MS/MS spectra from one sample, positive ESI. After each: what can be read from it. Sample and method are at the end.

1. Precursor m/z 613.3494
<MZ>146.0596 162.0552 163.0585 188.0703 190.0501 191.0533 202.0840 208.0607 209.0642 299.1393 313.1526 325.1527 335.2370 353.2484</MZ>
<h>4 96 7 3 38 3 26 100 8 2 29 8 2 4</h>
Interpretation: Unknown. Elutes at 4.3 min.

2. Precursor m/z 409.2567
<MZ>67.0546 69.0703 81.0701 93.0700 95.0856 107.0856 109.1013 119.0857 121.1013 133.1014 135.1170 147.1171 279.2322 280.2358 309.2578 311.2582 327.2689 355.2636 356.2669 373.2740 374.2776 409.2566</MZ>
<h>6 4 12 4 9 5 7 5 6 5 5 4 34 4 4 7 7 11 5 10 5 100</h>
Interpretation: Ion C21H38NaO6+, likely [M+Na]+ of C21H38O6; structure open. Another ion of the same compound would help confirm this. (p = 0.90). Elutes at 4.4 min.
Annotated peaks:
409.2566 C21H38NaO6+ precursor
311.2582 C19H35O3+ (C2H3NaO3 lost)
279.2322 C18H31O2+ (C3H7NaO4 lost)
147.1171 C11H15+
119.0857 C9H11+
109.1013 C8H13+
107.0856 C8H11+
95.0856 C7H11+
93.0700 C7H9+
81.0701 C6H9+
69.0703 C5H9+
67.0546 C5H7+

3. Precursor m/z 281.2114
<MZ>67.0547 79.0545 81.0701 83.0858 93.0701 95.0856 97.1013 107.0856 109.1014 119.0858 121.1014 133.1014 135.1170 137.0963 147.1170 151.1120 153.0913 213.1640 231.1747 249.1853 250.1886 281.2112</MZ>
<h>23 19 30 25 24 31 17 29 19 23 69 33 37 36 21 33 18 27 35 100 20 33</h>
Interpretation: Ion formula C17H29O3+; adduct and structure open. (p = 1.00). Elutes at 4.4 min.
Annotated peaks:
281.2112 C17H29O3+ precursor
249.1853 C16H25O2+ (CH4O lost)
231.1747 C16H23O+ (CH6O2 lost)
213.1640 C16H21+ (CH8O3 lost)
153.0913 C9H13O2+ (C8H16O lost)
151.1120 C10H15O+ (C7H14O2 lost)
147.1170 C11H15+ (C6H14O3 lost)
137.0963 C9H13O+ (C8H16O2 lost)
119.0858 C9H11+ (C8H18O3 lost)
109.1014 C8H13+ (C9H16O3 lost)
107.0856 C8H11+ (C9H18O3 lost)
97.1013 C7H13+ (C10H16O3 lost)
95.0856 C7H11+ (C10H18O3 lost)
93.0701 C7H9+ (C10H20O3 lost)
83.0858 C6H11+ (C11H18O3 lost)
81.0701 C6H9+
79.0545 C6H7+
67.0547 C5H7+

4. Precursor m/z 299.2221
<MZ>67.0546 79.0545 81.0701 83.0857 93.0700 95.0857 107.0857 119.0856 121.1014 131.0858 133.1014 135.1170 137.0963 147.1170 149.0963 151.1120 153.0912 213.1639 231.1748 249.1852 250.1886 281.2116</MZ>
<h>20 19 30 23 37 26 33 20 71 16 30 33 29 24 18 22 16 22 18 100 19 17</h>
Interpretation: Ion formula C17H31O4+; adduct and structure open. (p = 1.00). Elutes at 4.4 min.
Annotated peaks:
281.2116 C17H29O3+ (H2O lost)
249.1852 C16H25O2+ (CH6O2 lost)
231.1748 C16H23O+ (CH8O3 lost)
213.1639 C16H21+ (CH10O4 lost)
153.0912 C9H13O2+ (C8H18O2 lost)
151.1120 C10H15O+ (C7H16O3 lost)
149.0963 C10H13O+ (C7H18O3 lost)
147.1170 C11H15+ (C6H16O4 lost)
137.0963 C9H13O+ (C8H18O3 lost)
131.0858 C10H11+ (C7H20O4 lost)
119.0856 C9H11+ (C8H20O4 lost)
107.0857 C8H11+ (C9H20O4 lost)
95.0857 C7H11+
93.0700 C7H9+
83.0857 C6H11+
81.0701 C6H9+
79.0545 C6H7+
67.0546 C5H7+

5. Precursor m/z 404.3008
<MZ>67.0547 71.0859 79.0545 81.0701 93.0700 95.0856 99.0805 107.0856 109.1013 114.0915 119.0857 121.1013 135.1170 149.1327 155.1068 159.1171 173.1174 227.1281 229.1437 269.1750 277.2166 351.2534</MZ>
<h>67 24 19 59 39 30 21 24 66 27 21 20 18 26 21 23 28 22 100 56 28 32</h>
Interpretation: Ion formula C21H42NO6+; adduct and structure open. (p = 0.99). Elutes at 4.4 min.
Annotated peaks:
351.2534 C21H35O4+ (2 H2O + NH3 lost)
277.2166 C18H29O2+ (C3H13NO4 lost)
229.1437 C12H21O4+ (C9H21NO2 lost)
173.1174 C9H17O3+
159.1171 C12H15+
155.1068 C9H15O2+
149.1327 C11H17+
119.0857 C9H11+
109.1013 C8H13+
107.0856 C8H11+
99.0805 C6H11O+
95.0856 C7H11+
93.0700 C7H9+
81.0701 C6H9+
79.0545 C6H7+
71.0859 C5H11+
67.0547 C5H7+

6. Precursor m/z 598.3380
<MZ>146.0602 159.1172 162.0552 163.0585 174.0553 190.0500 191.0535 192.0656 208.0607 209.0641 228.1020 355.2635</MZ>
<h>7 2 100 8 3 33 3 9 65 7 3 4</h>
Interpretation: No annotation. Elutes at 4.4 min.

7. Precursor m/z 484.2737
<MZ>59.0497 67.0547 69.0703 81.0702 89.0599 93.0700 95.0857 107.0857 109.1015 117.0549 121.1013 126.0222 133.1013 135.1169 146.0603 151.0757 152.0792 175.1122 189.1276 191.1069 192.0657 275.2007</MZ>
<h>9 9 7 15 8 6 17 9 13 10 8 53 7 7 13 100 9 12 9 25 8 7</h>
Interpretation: Ion C25H42NO6S+, likely [M+H]+ of C25H41NO6S; structure open. (p = 0.93). Elutes at 4.4 min.
Ranked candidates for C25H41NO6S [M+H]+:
11% Cc1c(O)cc2c(c1C)OC(C)(CCCC(C)CCCC(C)C(=O)NCCS(=O)(=O)O)CC2 (in silico)
89% something else
Annotated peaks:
275.2007 C18H27O2+
192.0657 C10H10NO3+
191.1069 C12H15O2+
189.1276 C13H17O+
175.1122 C12H15O+
151.0757 C9H11O2+
146.0603 C9H8NO+
126.0222 C2H8NO3S+
117.0549 C5H9O3+
109.1015 C8H13+
107.0857 C8H11+
95.0857 C7H11+
93.0700 C7H9+
81.0702 C6H9+
69.0703 C5H9+
67.0547 C5H7+
59.0497 C3H7O+

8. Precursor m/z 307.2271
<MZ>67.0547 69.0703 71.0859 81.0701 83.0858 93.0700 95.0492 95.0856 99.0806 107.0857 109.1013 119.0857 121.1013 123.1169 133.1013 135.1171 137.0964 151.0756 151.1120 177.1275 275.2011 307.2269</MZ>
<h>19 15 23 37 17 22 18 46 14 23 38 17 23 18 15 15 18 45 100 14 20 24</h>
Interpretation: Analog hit: FA 18:3;O | [M+H]+ | delta +12.0000 | +C. Likely C19H30O3, observed as [M+H]+. The scaffold is a hypothesis. Elutes at 4.4 min.
Annotated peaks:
307.2269 C19H31O3+ precursor
177.1275 C12H17O+ (C7H14O2 lost)
151.1120 C10H15O+ (C9H16O2 lost)
137.0964 C9H13O+ (C10H18O2 lost)
123.1169 C9H15+ (C10H16O3 lost)
119.0857 C9H11+ (C10H20O3 lost)
109.1013 C8H13+ (C11H18O3 lost)
107.0857 C8H11+
99.0806 C6H11O+
95.0856 C7H11+
95.0492 C6H7O+
93.0700 C7H9+
83.0858 C6H11+
81.0701 C6H9+
71.0859 C5H11+
69.0703 C5H9+
67.0547 C5H7+

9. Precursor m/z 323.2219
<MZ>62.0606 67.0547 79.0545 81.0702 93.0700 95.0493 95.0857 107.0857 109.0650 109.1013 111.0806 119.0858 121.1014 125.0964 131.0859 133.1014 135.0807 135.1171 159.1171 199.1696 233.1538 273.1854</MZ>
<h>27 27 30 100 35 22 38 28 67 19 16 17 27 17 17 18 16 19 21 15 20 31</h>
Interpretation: Ion formula C19H31O4+; adduct and structure open. (p = 1.00). Elutes at 4.5 min.
Annotated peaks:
273.1854 C18H25O2+ (CH6O2 lost)
233.1538 C15H21O2+ (C4H10O2 lost)
199.1696 C12H23O2+ (C7H8O2 lost)
159.1171 C12H15+ (C7H16O4 lost)
135.0807 C9H11O+ (C10H20O3 lost)
131.0859 C10H11+ (C9H20O4 lost)
125.0964 C8H13O+ (C11H18O3 lost)
119.0858 C9H11+
111.0806 C7H11O+
109.1013 C8H13+
109.0650 C7H9O+
107.0857 C8H11+
95.0857 C7H11+
95.0493 C6H7O+
93.0700 C7H9+
81.0702 C6H9+
79.0545 C6H7+
67.0547 C5H7+

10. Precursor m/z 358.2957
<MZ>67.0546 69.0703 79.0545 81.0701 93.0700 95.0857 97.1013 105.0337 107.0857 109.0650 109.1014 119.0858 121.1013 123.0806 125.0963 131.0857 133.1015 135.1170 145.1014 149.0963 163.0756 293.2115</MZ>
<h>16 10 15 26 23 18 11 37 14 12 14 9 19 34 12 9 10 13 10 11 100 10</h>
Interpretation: Tentative composition C20H40NO4+. (p = 0.78). Elutes at 4.5 min.
Annotated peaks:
163.0756 C10H11O2+ (C10H29NO2 lost)
149.0963 C10H13O+
145.1014 C11H13+
131.0857 C10H11+
125.0963 C8H13O+
123.0806 C8H11O+
119.0858 C9H11+
109.1014 C8H13+
109.0650 C7H9O+
107.0857 C8H11+
105.0337 C7H5O+
97.1013 C7H13+
95.0857 C7H11+
93.0700 C7H9+
81.0701 C6H9+
79.0545 C6H7+
69.0703 C5H9+
67.0546 C5H7+

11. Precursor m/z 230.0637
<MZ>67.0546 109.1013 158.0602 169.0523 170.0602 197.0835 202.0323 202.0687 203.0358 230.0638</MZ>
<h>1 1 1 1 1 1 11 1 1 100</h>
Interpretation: Ion C13H12NOS+, likely [M+H]+ of C13H11NOS; structure open. (p = 0.91). Elutes at 4.5 min.
Ranked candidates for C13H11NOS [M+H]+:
13% CCN1C(=O)c2cccc3c(S)ccc1c23 (in silico)
87% something else
Annotated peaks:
230.0638 C13H12NOS+ precursor
202.0687 C12H12NS+ (CO lost)
202.0323 C11H8NOS+ (C2H4 lost)
170.0602 C11H8NO+ (C2H4S lost)
158.0602 C10H8NO+ (C3H4S lost)
67.0546 C5H7+ (C8H5NOS lost)

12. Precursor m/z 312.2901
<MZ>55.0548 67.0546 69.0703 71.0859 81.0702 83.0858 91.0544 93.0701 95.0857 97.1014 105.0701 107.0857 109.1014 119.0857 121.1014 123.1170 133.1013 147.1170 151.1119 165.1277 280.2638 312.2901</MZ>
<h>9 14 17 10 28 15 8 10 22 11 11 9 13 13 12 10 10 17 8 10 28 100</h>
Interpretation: Ion formula C19H38NO2+; adduct and structure open. (p = 0.99). Elutes at 4.6 min.
Annotated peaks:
312.2901 C19H38NO2+ precursor
280.2638 C18H34NO+ (CH4O lost)
165.1277 C11H17O+ (C8H21NO lost)
151.1119 C10H15O+ (C9H23NO lost)
147.1170 C11H15+ (C8H23NO2 lost)
123.1170 C9H15+ (C10H23NO2 lost)
119.0857 C9H11+ (C10H27NO2 lost)
109.1014 C8H13+
107.0857 C8H11+
105.0701 C8H9+
97.1014 C7H13+
95.0857 C7H11+
93.0701 C7H9+
91.0544 C7H7+
83.0858 C6H11+
81.0702 C6H9+
71.0859 C5H11+
69.0703 C5H9+
67.0546 C5H7+
55.0548 C4H7+

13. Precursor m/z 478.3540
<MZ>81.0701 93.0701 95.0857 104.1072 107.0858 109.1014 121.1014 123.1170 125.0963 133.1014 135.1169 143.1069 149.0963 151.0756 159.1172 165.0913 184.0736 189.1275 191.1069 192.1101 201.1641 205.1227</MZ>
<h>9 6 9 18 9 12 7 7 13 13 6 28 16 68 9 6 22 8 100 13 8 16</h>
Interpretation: Ion C28H48NO5+, likely [M+NH4]+ of C28H44O5; structure open. Class: Prenol lipids. (p = 0.98). Elutes at 4.6 min.
Annotated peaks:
205.1227 C13H17O2+
201.1641 C15H21+
191.1069 C12H15O2+
189.1275 C13H17O+
184.0736 C9H12O4+•
165.0913 C10H13O2+
159.1172 C12H15+
151.0756 C9H11O2+
149.0963 C10H13O+
143.1069 C8H15O2+
125.0963 C8H13O+
123.1170 C9H15+
109.1014 C8H13+
107.0858 C8H11+
95.0857 C7H11+
93.0701 C7H9+
81.0701 C6H9+

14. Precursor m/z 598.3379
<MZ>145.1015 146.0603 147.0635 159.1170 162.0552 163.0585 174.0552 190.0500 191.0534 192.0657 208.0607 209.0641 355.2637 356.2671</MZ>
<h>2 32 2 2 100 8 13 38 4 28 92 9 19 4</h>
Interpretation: Not annotated. Elutes at 4.6 min.

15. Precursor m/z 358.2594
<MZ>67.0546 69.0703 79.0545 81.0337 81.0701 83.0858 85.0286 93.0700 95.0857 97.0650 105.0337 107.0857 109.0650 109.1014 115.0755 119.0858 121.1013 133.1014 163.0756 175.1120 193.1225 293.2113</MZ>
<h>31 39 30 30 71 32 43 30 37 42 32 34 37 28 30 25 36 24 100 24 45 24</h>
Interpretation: Tentative composition C19H36NO5+. (p = 0.80). Elutes at 4.6 min.
Annotated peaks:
293.2113 C18H29O3+ (CH7NO2 lost)
193.1225 C12H17O2+ (C7H19NO3 lost)
175.1120 C12H15O+ (C7H21NO4 lost)
163.0756 C10H11O2+ (C9H25NO3 lost)
119.0858 C9H11+
115.0755 C6H11O2+
109.1014 C8H13+
109.0650 C7H9O+
107.0857 C8H11+
105.0337 C7H5O+
97.0650 C6H9O+
95.0857 C7H11+
93.0700 C7H9+
85.0286 C4H5O2+
83.0858 C6H11+
81.0701 C6H9+
81.0337 C5H5O+
79.0545 C6H7+
69.0703 C5H9+
67.0546 C5H7+

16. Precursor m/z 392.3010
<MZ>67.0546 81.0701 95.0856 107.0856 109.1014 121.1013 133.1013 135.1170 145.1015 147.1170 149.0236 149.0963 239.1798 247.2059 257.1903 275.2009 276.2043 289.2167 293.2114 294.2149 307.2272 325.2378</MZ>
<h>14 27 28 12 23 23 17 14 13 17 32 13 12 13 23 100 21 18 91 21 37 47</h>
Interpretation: Ion C20H42NO6+, likely [M+NH4]+ of C20H38O6; structure open. Class: Fatty Acyls. (p = 0.98). Elutes at 4.8 min.
Ranked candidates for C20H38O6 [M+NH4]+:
20% Dimethyl (+/-)-phloionate, COC(=O)CCCCCCCC(O)C(O)CCCCCCCC(=O)OC
80% something else
Annotated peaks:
325.2378 C19H33O4+ (CH9NO2 lost)
307.2272 C19H31O3+ (CH11NO3 lost)
293.2114 C18H29O3+ (C2H13NO3 lost)
289.2167 C19H29O2+ (CH13NO4 lost)
275.2009 C18H27O2+ (C2H15NO4 lost)
247.2059 C17H27O+ (C3H15NO5 lost)
149.0963 C10H13O+
147.1170 C11H15+
145.1015 C11H13+
109.1014 C8H13+
107.0856 C8H11+
95.0856 C7H11+
81.0701 C6H9+
67.0546 C5H7+

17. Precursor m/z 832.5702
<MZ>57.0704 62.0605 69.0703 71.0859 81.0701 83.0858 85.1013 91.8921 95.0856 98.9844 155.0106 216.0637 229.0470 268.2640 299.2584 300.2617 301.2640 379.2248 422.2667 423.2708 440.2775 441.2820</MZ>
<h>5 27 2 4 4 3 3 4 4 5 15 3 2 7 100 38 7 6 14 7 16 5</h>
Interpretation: No annotation. Elutes at 4.8 min.

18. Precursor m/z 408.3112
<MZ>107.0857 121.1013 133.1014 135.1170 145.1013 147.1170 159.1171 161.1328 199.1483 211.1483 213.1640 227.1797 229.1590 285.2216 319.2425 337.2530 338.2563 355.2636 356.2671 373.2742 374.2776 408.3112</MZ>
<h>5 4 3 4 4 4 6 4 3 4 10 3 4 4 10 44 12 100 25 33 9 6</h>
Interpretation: Ion formula C24H42NO4+; adduct and structure open. Class: Steroids and steroid derivatives. (p = 1.00). Elutes at 4.8 min.
Annotated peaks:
408.3112 C24H42NO4+ precursor
373.2742 C24H37O3+ (H2O + NH3 lost)
355.2636 C24H35O2+ (2 H2O + NH3 lost)
337.2530 C24H33O+ (H9NO3 lost)
319.2425 C24H31+ (H11NO4 lost)
213.1640 C16H21+ (C8H21NO4 lost)
211.1483 C16H19+ (C8H23NO4 lost)
161.1328 C12H17+
159.1171 C12H15+
145.1013 C11H13+
107.0857 C8H11+

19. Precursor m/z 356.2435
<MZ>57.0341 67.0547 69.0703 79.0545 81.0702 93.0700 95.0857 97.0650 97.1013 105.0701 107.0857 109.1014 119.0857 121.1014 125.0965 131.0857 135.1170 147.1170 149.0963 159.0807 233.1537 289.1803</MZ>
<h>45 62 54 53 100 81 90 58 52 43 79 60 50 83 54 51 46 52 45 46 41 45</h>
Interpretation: Ion C19H34NO5+, likely [M+NH4]+ of C19H30O5; structure open. (p = 0.94). Elutes at 4.9 min.
Annotated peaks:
289.1803 C18H25O3+ (CH9NO2 lost)
159.0807 C11H11O+ (C8H23NO4 lost)
149.0963 C10H13O+
147.1170 C11H15+
131.0857 C10H11+
125.0965 C8H13O+
119.0857 C9H11+
109.1014 C8H13+
107.0857 C8H11+
105.0701 C8H9+
97.1013 C7H13+
97.0650 C6H9O+
95.0857 C7H11+
93.0700 C7H9+
81.0702 C6H9+
79.0545 C6H7+
69.0703 C5H9+
67.0547 C5H7+
57.0341 C3H5O+

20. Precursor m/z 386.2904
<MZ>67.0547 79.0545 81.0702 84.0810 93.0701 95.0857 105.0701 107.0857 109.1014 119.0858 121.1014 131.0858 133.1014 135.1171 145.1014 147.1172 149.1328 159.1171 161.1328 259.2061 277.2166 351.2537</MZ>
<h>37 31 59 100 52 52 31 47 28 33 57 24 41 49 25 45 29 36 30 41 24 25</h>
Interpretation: Ion formula C21H40NO5+; adduct and structure open. Class: Fatty Acyls. (p = 0.99). Elutes at 5.0 min.
Annotated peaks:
351.2537 C21H35O4+ (H2O + NH3 lost)
277.2166 C18H29O2+ (C3H11NO3 lost)
259.2061 C18H27O+ (C3H13NO4 lost)
161.1328 C12H17+
159.1171 C12H15+
149.1328 C11H17+
147.1172 C11H15+
145.1014 C11H13+
131.0858 C10H11+
119.0858 C9H11+
109.1014 C8H13+
107.0857 C8H11+
105.0701 C8H9+
95.0857 C7H11+
93.0701 C7H9+
81.0702 C6H9+
79.0545 C6H7+
67.0547 C5H7+

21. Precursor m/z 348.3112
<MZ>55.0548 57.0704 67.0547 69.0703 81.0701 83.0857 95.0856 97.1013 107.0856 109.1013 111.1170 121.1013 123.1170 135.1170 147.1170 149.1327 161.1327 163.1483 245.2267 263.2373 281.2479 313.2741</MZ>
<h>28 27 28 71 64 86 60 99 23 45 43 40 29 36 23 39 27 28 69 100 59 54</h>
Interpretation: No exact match. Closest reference: Neodihydroprotolichesterinic acid, CC1C(=O)OC(CCCCCCCCCC(C)(C)C)C1C(=O)O ([M+NH4]+ 344.2795), shifted by +4.0313 (+H4). That gives C19H38O4 ([M+NH4]+). The formula is firmer than the structure. Elutes at 5.0 min.
Annotated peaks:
313.2741 C19H37O3+ (H2O + NH3 lost)
281.2479 C18H33O2+ (CH9NO2 lost)
263.2373 C18H31O+ (CH11NO3 lost)
245.2267 C18H29+ (CH13NO4 lost)
163.1483 C12H19+ (C7H23NO4 lost)
161.1327 C12H17+ (C7H25NO4 lost)
149.1327 C11H17+ (C8H25NO4 lost)
147.1170 C11H15+
123.1170 C9H15+
111.1170 C8H15+
109.1013 C8H13+
107.0856 C8H11+
97.1013 C7H13+
95.0856 C7H11+
83.0857 C6H11+
81.0701 C6H9+
69.0703 C5H9+
67.0547 C5H7+
57.0704 C4H9+
55.0548 C4H7+

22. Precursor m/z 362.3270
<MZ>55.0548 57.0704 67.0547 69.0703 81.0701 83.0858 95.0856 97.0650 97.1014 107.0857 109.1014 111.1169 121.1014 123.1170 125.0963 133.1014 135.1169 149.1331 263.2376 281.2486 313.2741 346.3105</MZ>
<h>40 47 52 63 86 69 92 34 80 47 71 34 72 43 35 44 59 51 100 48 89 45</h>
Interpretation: Ion formula C20H44NO4+; adduct and structure open. Class: Fatty Acyls. (p = 1.00). Elutes at 5.0 min.
Annotated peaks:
313.2741 C19H37O3+ (CH7NO lost)
281.2486 C18H33O2+ (C2H11NO2 lost)
263.2376 C18H31O+ (C2H13NO3 lost)
149.1331 C11H17+
125.0963 C8H13O+
123.1170 C9H15+
111.1169 C8H15+
109.1014 C8H13+
107.0857 C8H11+
97.1014 C7H13+
97.0650 C6H9O+
95.0856 C7H11+
83.0858 C6H11+
81.0701 C6H9+
69.0703 C5H9+
67.0547 C5H7+
57.0704 C4H9+
55.0548 C4H7+

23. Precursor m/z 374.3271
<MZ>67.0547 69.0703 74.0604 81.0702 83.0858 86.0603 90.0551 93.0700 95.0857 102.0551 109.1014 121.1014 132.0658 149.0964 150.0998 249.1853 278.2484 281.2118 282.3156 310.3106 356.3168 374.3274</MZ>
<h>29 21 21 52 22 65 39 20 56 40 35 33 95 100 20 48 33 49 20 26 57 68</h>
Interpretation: Ion C21H44NO4+, likely [M+H]+ of C21H43NO4; structure open. Class: Carboxylic acids and derivatives. (p = 0.86). Elutes at 5.0 min.
Annotated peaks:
374.3274 C21H44NO4+ precursor
356.3168 C21H42NO3+ (H2O lost)
310.3106 C20H40NO+ (CH2O2 + H2O lost)
282.3156 C19H40N+ (C2H4O4 lost)
278.2484 C18H32NO+ (C3H12O3 lost)
149.0964 C10H13O+
132.0658 C5H10NO3+
109.1014 C8H13+
102.0551 C4H8NO2+
95.0857 C7H11+
93.0700 C7H9+
90.0551 C3H8NO2+
86.0603 C4H8NO+
83.0858 C6H11+
81.0702 C6H9+
74.0604 C3H8NO+
69.0703 C5H9+
67.0547 C5H7+

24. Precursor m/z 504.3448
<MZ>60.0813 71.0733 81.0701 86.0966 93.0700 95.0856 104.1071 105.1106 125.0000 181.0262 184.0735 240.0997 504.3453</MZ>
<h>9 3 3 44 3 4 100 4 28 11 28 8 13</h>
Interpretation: Ion C26H51NO6P+, likely [M+H]+ of C26H50NO6P; structure open. Class: Glycerophospholipids. (p = 0.93). Elutes at 5.1 min.
Annotated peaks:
504.3453 C26H51NO6P+ precursor
240.0997 C8H19NO5P+
184.0735 C5H15NO4P+
181.0262 C5H10O5P+
125.0000 C2H6O4P+
104.1071 C5H14NO+
86.0966 C5H12N+
60.0813 C3H10N+

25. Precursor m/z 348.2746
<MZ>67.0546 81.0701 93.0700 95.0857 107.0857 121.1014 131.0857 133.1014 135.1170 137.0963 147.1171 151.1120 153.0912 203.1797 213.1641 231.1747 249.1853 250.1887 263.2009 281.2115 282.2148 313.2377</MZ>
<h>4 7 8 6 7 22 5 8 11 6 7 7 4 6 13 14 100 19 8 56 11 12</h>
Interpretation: Ion C18H38NO5+, likely [M+NH4]+ of C18H34O5; structure open. Class: Fatty Acyls. (p = 0.96). Elutes at 5.1 min.
Ranked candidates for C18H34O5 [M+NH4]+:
11% COC(=O)CCCCCCCC(O)CCCCCCC(=O)OC (in silico)
3% COC(=O)CCCCCCCCC(O)CCCCCC(=O)OC (in silico)
86% something else
Annotated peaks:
313.2377 C18H33O4+ (H2O + NH3 lost)
281.2115 C17H29O3+ (CH9NO2 lost)
263.2009 C17H27O2+ (CH11NO3 lost)
249.1853 C16H25O2+ (C2H13NO3 lost)
231.1747 C16H23O+ (C2H15NO4 lost)
203.1797 C15H23+ (C3H15NO5 lost)
153.0912 C9H13O2+ (C9H25NO3 lost)
151.1120 C10H15O+ (C8H23NO4 lost)
147.1171 C11H15+
137.0963 C9H13O+
131.0857 C10H11+
107.0857 C8H11+
95.0857 C7H11+
93.0700 C7H9+
81.0701 C6H9+
67.0546 C5H7+

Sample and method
Organism: Mus musculus
MS platform: Q Exactive
Method: C18 positive mode DDA Q Exactive
Material: feces
Project: Maternal Infant Mouse Antibiotics
Repository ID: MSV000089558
